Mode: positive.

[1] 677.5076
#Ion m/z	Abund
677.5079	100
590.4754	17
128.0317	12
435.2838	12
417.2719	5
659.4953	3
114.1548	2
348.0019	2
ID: Ion C37H70N2NaO7+, likely [M+Na]+ of C37H70N2O7; structure open. (p = 0.97). RT 9.1 min.
Annotated peaks: 677.5079 = precursor; 590.4754 = C34H65NNaO5+; 435.2838 = C22H40N2NaO5+; 128.0317 = C3H7NNaO3+
Possible structures for C37H70N2O7 [M+Na]+ (probability): 50% CC(C)CCCCCCCCCCCC(=O)OC(CCCCCCCCCCCC(C)C)CC(=O)NCC(=O)NC(CO)C(=O)O; 11% NAGlySer 15:0/17:0, CCCCCCCCCCCCCCC(=O)OC(CCCCCCCC)CCCCCCCC(=O)NCC(=O)NC(CO)C(=O)O; 4% CCCC(C)CCCCCCCCCC(CC(=O)NCC(=O)NC(CO)C(=O)O)OC(=O)CCCCCCCCCCCC(C)C; 35% not listed

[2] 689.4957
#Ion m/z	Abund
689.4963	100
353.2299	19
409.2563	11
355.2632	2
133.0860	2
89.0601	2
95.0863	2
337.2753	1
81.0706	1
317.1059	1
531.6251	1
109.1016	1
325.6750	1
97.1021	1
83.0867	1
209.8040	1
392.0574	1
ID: Ion C39H70NaO8+, likely [M+Na]+ of C39H70O8; structure open. (p = 0.95). RT 7.9 min.
Annotated peaks: 689.4963 = precursor; 409.2563 = C21H38NaO6+; 355.2632 = C24H35O2+; 353.2299 = C18H34NaO5+; 337.2753 = C21H37O3+; 109.1016 = C8H13+; 97.1021 = C7H13+; 95.0863 = C7H11+; 81.0706 = C6H9+

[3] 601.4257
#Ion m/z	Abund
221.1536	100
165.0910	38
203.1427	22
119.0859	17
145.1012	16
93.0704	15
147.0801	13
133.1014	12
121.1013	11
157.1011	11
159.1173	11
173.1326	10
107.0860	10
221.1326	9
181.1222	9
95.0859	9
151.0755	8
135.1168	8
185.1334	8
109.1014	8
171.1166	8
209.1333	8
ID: The ion is C40H57O4+. (p = 1.00). RT 8.1 min.
Annotated peaks: 221.1536 = C14H21O2+; 221.1326 = C17H17+; 209.1333 = C16H17+; 203.1427 = C14H19O+; 185.1334 = C14H17+; 181.1222 = C11H17O2+; 173.1326 = C13H17+; 171.1166 = C13H15+; 165.0910 = C10H13O2+; 159.1173 = C12H15+; 157.1011 = C12H13+; 151.0755 = C9H11O2+; 147.0801 = C10H11O+; 145.1012 = C11H13+; 135.1168 = C10H15+; 133.1014 = C10H13+; 121.1013 = C9H13+; 119.0859 = C9H11+; 109.1014 = C8H13+; 107.0860 = C8H11+; 95.0859 = C7H11+; 93.0704 = C7H9+

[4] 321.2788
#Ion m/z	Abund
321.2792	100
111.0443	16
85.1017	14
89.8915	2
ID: Ion C21H37O2+, likely [M+H]+ of C21H36O2; structure open. (p = 0.91). RT 7.9 min.
Annotated peaks: 321.2792 = precursor; 111.0443 = C6H7O2+; 85.1017 = C6H13+
Possible structures for C21H36O2 [M+H]+ (probability): 36% 4-pentadecoxyphenol, CCCCCCCCCCCCCCCOc1ccc(O)cc1; 25% Adipostatin A, CCCCCCCCCCCCCCCc1cc(O)cc(O)c1; 4% 3-pentadecoxyphenol, CCCCCCCCCCCCCCCOc1cccc(O)c1; 35% not listed

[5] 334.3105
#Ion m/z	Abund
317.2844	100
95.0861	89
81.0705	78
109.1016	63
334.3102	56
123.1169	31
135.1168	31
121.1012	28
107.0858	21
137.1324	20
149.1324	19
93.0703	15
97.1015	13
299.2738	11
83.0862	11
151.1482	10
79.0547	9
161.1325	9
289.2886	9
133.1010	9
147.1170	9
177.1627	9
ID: The ion is C22H40NO+. (p = 1.00). RT 7.6 min.
Annotated peaks: 334.3102 = precursor; 317.2844 = C22H37O+; 299.2738 = C22H35+; 161.1325 = C12H17+; 151.1482 = C11H19+; 149.1324 = C11H17+; 147.1170 = C11H15+; 137.1324 = C10H17+; 135.1168 = C10H15+; 133.1010 = C10H13+; 123.1169 = C9H15+; 121.1012 = C9H13+; 109.1016 = C8H13+; 107.0858 = C8H11+; 97.1015 = C7H13+; 95.0861 = C7H11+; 93.0703 = C7H9+; 83.0862 = C6H11+; 81.0705 = C6H9+; 79.0547 = C6H7+

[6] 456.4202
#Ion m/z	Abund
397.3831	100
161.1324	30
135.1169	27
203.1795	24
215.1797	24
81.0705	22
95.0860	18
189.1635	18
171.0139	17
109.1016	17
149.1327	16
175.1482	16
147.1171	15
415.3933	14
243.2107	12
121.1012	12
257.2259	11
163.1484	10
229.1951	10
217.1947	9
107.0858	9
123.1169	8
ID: C31H54NO+ fits the precursor and fragments; [M+CH3CN+H]+ of C29H50O. Structure not assigned. RT 8.4 min.
Annotated peaks: 415.3933 = C29H51O+; 397.3831 = C29H49+; 243.2107 = C18H27+; 229.1951 = C17H25+; 217.1947 = C16H25+; 215.1797 = C16H23+; 203.1795 = C15H23+; 189.1635 = C14H21+; 175.1482 = C13H19+; 163.1484 = C12H19+; 161.1324 = C12H17+; 149.1327 = C11H17+; 147.1171 = C11H15+; 135.1169 = C10H15+; 123.1169 = C9H15+; 121.1012 = C9H13+; 109.1016 = C8H13+; 107.0858 = C8H11+; 95.0860 = C7H11+; 81.0705 = C6H9+

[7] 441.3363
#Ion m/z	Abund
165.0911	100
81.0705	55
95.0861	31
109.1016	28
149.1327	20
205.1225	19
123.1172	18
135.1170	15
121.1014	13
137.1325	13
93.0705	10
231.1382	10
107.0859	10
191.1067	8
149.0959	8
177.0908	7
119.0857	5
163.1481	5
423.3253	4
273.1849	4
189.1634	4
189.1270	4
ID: Level 3: related to the [M+H]+ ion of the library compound, CC(C)=CCCC(C)=CCCC(C)=CCC=C(C)CCc1cc(O)cc(O)c1O, with +C3H6 (+42.0470 Da). (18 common, 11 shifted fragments) That gives C29H44O3 ([M+H]+). Treat the relationship as a lead only. RT 8.3 min.
Annotated peaks: 273.1849 = C18H25O2+; 231.1382 = C15H19O2+; 205.1225 = C13H17O2+; 191.1067 = C12H15O2+; 189.1634 = C14H21+; 177.0908 = C11H13O2+; 165.0911 = C10H13O2+; 163.1481 = C12H19+; 149.1327 = C11H17+; 149.0959 = C10H13O+; 137.1325 = C10H17+; 135.1170 = C10H15+; 123.1172 = C9H15+; 121.1014 = C9H13+; 119.0857 = C9H11+; 109.1016 = C8H13+; 107.0859 = C8H11+; 95.0861 = C7H11+; 93.0705 = C7H9+; 81.0705 = C6H9+

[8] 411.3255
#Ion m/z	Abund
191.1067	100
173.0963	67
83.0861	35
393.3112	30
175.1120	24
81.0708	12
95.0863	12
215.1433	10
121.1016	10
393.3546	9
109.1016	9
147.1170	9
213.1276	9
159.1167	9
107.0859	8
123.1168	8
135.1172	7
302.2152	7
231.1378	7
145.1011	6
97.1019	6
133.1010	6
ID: The ion is C28H43O2+. Likely class: Steroids and steroid derivatives. (p = 1.00). RT 7.7 min.
Annotated peaks: 231.1378 = C15H19O2+; 215.1433 = C15H19O+; 213.1276 = C15H17O+; 191.1067 = C12H15O2+; 175.1120 = C12H15O+; 173.0963 = C12H13O+; 159.1167 = C12H15+; 147.1170 = C11H15+; 145.1011 = C11H13+; 135.1172 = C10H15+; 133.1010 = C10H13+; 123.1168 = C9H15+; 121.1016 = C9H13+; 109.1016 = C8H13+; 107.0859 = C8H11+; 97.1019 = C7H13+; 95.0863 = C7H11+; 83.0861 = C6H11+; 81.0708 = C6H9+
Possible structures (probability): 10% C=C(CCC(C)C1CCC2C3=C(CCC21C)C1(C)CCC(O)CC1=CC3=O)C(C)C as [M+H]+ (in silico); 4% Ergosterol peroxide, CC(C)C(C)C=CC(C)C1CCC2C1(C)CCC1C23C=CC2(CC(O)CCC12C)OO3 as [M+H-H2O]+; 86% not listed

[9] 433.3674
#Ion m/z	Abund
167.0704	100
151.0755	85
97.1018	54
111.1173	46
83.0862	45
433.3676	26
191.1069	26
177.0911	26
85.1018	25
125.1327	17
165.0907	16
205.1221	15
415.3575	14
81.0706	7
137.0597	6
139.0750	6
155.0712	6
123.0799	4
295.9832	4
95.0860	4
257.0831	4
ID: The ion is C28H49O3+. (p = 1.00). RT 9.2 min.
Annotated peaks: 433.3676 = precursor; 415.3575 = C28H47O2+; 205.1221 = C13H17O2+; 191.1069 = C12H15O2+; 177.0911 = C11H13O2+; 167.0704 = C9H11O3+; 165.0907 = C10H13O2+; 155.0712 = C8H11O3+; 151.0755 = C9H11O2+; 139.0750 = C8H11O2+; 137.0597 = C8H9O2+; 125.1327 = C9H17+; 123.0799 = C8H11O+; 111.1173 = C8H15+; 97.1018 = C7H13+; 95.0860 = C7H11+; 85.1018 = C6H13+; 83.0862 = C6H11+; 81.0706 = C6H9+

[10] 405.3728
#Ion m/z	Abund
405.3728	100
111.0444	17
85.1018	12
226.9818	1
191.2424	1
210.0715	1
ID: Ion C27H49O2+, likely [M+H]+ of C27H48O2; structure open. (p = 0.90). RT 9.0 min.
Annotated peaks: 405.3728 = precursor; 111.0444 = C6H7O2+; 85.1018 = C6H13+
Possible structures for C27H48O2 [M+H]+ (probability): 40% 4-henicosoxyphenol, CCCCCCCCCCCCCCCCCCCCCOc1ccc(O)cc1; 8% 3-henicosoxyphenol, CCCCCCCCCCCCCCCCCCCCCOc1cccc(O)c1; 52% not listed

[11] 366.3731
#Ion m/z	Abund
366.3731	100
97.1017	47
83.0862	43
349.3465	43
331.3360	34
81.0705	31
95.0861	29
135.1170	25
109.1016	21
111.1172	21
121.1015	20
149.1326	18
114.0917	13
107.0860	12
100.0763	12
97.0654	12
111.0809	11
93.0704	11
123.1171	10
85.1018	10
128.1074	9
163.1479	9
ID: Ion C24H48NO+, likely [M+H]+ of C24H47NO; structure open. (p = 0.95). RT 8.7 min.
Annotated peaks: 366.3731 = precursor; 349.3465 = C24H45O+; 331.3360 = C24H43+; 163.1479 = C12H19+; 149.1326 = C11H17+; 135.1170 = C10H15+; 128.1074 = C7H14NO+; 123.1171 = C9H15+; 121.1015 = C9H13+; 114.0917 = C6H12NO+; 111.1172 = C8H15+; 111.0809 = C7H11O+; 109.1016 = C8H13+; 107.0860 = C8H11+; 100.0763 = C5H10NO+; 97.1017 = C7H13+; 97.0654 = C6H9O+; 95.0861 = C7H11+; 93.0704 = C7H9+; 85.1018 = C6H13+; 83.0862 = C6H11+; 81.0705 = C6H9+

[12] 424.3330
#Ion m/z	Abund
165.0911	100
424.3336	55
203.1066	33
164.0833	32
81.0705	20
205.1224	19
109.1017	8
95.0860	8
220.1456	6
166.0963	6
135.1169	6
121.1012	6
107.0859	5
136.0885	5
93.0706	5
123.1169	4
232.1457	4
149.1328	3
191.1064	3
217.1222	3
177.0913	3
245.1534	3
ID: Formula only (level 4): ion C29H44O2+; adduct uncertain. RT 8.7 min.
Annotated peaks: 424.3336 = precursor; 205.1224 = C13H17O2+; 203.1066 = C13H15O2+; 165.0911 = C10H13O2+; 164.0833 = C10H12O2+•; 135.1169 = C10H15+; 123.1169 = C9H15+; 121.1012 = C9H13+; 109.1017 = C8H13+; 107.0859 = C8H11+; 95.0860 = C7H11+; 93.0706 = C7H9+; 81.0705 = C6H9+

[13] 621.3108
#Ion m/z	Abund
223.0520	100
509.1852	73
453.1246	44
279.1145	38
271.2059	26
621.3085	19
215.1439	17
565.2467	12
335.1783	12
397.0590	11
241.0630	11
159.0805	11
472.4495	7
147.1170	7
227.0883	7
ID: Ion C33H51O7P2+, likely [M+H]+ of C33H50O7P2; structure open. (p = 0.93). RT 8.5 min.
Annotated peaks: 621.3085 = precursor; 509.1852 = C25H35O7P2+; 453.1246 = C21H27O7P2+; 335.1783 = C19H28O3P+; 279.1145 = C15H20O3P+; 271.2059 = C19H27O+; 241.0630 = C11H14O4P+; 223.0520 = C11H12O3P+; 215.1439 = C15H19O+; 159.0805 = C11H11O+; 147.1170 = C11H15+
Possible structures for C33H50O7P2 [M+H]+ (probability): 30% CC(C)(C)c1ccc(OP2OCC3(CO2)COP(=O)(Oc2ccc(C(C)(C)C)cc2C(C)(C)C)OC3)c(C(C)(C)C)c1; 4% CC(C)(C)c1ccc(OP2(=O)OCC3(CO2)COP(=O)(c2ccc(C(C)(C)C)cc2C(C)(C)C)OC3)c(C(C)(C)C)c1 (in silico); 66% not listed

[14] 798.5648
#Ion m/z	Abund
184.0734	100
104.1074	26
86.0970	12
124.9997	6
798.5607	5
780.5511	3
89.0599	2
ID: Lipid PC 36:4;O (C44H80NO9P, [M+H]+); chains and positions are not fixed. (p = 0.95). RT 7.7 min.
Annotated peaks: 798.5607 = precursor; 184.0734 = C5H15NO4P+; 124.9997 = C2H6O4P+; 104.1074 = C5H14NO+; 86.0970 = C5H12N+

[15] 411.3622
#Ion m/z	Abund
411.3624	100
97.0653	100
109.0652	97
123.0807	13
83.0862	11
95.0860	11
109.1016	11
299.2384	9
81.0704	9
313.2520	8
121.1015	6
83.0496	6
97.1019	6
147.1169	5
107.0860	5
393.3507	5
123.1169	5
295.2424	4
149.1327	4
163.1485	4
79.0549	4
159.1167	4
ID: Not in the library, but it fragments like Brassicasterol (CC(C)C(C)C=CC(C)C1CCC2C3CC=C4CC(O)CCC4(C)C3CCC12C) offset by +12.0000 = +C. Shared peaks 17, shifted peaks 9. Formula C29H46O, [M+H]+. The link is tentative. RT 9.1 min.
Annotated peaks: 411.3624 = precursor; 159.1167 = C12H15+; 149.1327 = C11H17+; 147.1169 = C11H15+; 123.1169 = C9H15+; 123.0807 = C8H11O+; 121.1015 = C9H13+; 109.1016 = C8H13+; 109.0652 = C7H9O+; 107.0860 = C8H11+; 97.1019 = C7H13+; 97.0653 = C6H9O+; 95.0860 = C7H11+; 83.0862 = C6H11+; 83.0496 = C5H7O+; 81.0704 = C6H9+; 79.0549 = C6H7+

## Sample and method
Organism or sample type: Mus musculus
Instrument: Q Exactive
Study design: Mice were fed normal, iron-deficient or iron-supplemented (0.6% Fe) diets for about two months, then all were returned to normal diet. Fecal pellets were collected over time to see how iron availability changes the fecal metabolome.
Diet phase: returned to normal diet
Method: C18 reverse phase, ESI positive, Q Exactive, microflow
Health: healthy
Treatment: normal diet (control)
Time: day 0
Extract: methanol-water (4:1)
Material: feces
Data set: 09182020 Mouse diet study microflow
